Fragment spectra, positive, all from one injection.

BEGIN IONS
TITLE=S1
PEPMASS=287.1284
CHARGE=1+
262.1474 4
177.0920 52 C11H13O2+
171.0383 5
167.0241 4
165.0908 7
162.0686 4
152.0798 6
151.0756 95 C9H11O2+
149.0962 5 C10H13O+
149.0596 28 C9H9O2+
147.0813 7 C10H11O+
147.0437 5
146.0740 7
133.1042 4
131.0044 6
124.0515 4
123.0445 100 C7H7O2+
122.0693 7
121.0658 61 C8H9O+
109.1007 5
104.0551 4
103.0546 8 C8H7+
95.0870 4
95.0504 5 C6H7O+
93.0686 4
81.0709 5 C6H9+
67.0557 4
END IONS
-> C17H19O4+; most likely C17H18O4 as [M+H]+. No structure assigned. Confidence 0.98. RT 337 s.
Ranked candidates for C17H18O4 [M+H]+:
  3-(2,4-dimethoxyphenyl)chroman-7-ol, COc1ccc(C2COc3cc(O)ccc3C2)c(OC)c1, p=0.40
  COc1ccc(C2Oc3ccc(O)cc3C2C)c(OC)c1, p=0.05
  none of these, p=0.55

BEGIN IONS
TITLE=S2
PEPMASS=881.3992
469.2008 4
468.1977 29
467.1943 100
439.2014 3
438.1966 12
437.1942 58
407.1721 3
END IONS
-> Unknown. RT 345 s.

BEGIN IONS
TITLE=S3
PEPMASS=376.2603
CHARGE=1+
376.2598 100 C21H34N3O3+ (precursor)
359.2530 1
358.2493 4 C21H32N3O2+ loss of H2O
343.2294 1
304.1950 1
303.1905 6
302.1873 29 C17H24N3O2+ loss of C4H10O
295.1963 1
294.1892 2
293.1892 14 C16H25N2O3+ loss of C5H9N
292.2028 26 C16H26N3O2+ loss of C5H8O
276.1794 3
275.1759 11 C16H23N2O2+
274.1928 1 C16H24N3O+
260.1507 1
219.1118 2
218.1292 9 C12H16N3O+
211.1175 1
210.1304 2
210.1189 2
209.1291 19 C11H17N2O2+
208.1442 6
191.1198 1
149.0114 1
126.0555 3 C6H8NO2+
125.0716 2 C6H9N2O+
END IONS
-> Composition C21H34N3O3+; not identified further. Confidence 0.94. RT 332 s.

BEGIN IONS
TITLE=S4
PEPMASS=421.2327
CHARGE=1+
421.2332 100 C18H39NaO7P+ (precursor)
419.3151 4
419.1836 50
369.1994 16
352.1910 4
351.1894 20
337.2053 5
333.1772 10
322.1483 10
321.1438 85 C12H27NaO6P+
285.1101 5 C10H22O7P+
261.1461 5
237.1125 6
221.0571 29 C6H15NaO5P+
203.0467 17
195.0996 5
193.0779 5
165.0919 4 C10H13O2+
146.9822 54 C2H5NaO4P+
137.0950 6 C7H14NaO+
123.0435 5
END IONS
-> C18H39NaO7P+; most likely C18H39O7P as [M+Na]+. No structure assigned. Class: Organic phosphoric acids and derivatives. Confidence 0.91. RT 403 s.
Ranked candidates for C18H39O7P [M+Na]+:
  Tri(butoxyethyl)phosphate, CCCCOCCOP(=O)(OCCOCCCC)OCCOCCCC, p=0.16
  none of these, p=0.84

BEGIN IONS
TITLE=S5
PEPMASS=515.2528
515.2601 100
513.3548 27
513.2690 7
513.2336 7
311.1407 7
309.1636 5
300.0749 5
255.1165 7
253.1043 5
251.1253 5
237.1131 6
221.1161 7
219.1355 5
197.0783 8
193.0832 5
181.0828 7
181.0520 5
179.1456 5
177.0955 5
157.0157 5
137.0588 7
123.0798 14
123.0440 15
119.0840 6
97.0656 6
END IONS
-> Unassigned. RT 360 s.

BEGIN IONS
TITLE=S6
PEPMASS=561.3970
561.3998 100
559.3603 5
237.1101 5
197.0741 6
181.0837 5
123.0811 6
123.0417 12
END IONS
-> Unknown. RT 430 s.

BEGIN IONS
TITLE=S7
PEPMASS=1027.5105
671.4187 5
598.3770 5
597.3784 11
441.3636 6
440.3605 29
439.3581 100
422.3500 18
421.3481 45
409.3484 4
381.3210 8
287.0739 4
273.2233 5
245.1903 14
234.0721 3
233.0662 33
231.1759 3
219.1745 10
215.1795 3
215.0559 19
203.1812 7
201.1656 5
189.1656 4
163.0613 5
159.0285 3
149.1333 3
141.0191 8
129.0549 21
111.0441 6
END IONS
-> No confident match or formula. RT 338 s.

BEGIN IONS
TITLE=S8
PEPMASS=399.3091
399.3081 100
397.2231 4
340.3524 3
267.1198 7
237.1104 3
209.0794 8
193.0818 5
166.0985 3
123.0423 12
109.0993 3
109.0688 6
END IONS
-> No annotation. RT 455 s.

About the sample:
Species: Ceratotherium simum simum
MS platform: maXis
Preparation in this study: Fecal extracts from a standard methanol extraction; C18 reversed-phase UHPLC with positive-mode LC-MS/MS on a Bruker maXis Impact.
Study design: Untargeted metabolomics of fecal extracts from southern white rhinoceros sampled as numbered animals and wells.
Extract: methanol
Method: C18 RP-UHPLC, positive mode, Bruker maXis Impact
Material: feces
Study: SD Zoo - TheWilds - Maxis
Tags: Rhino, fecal
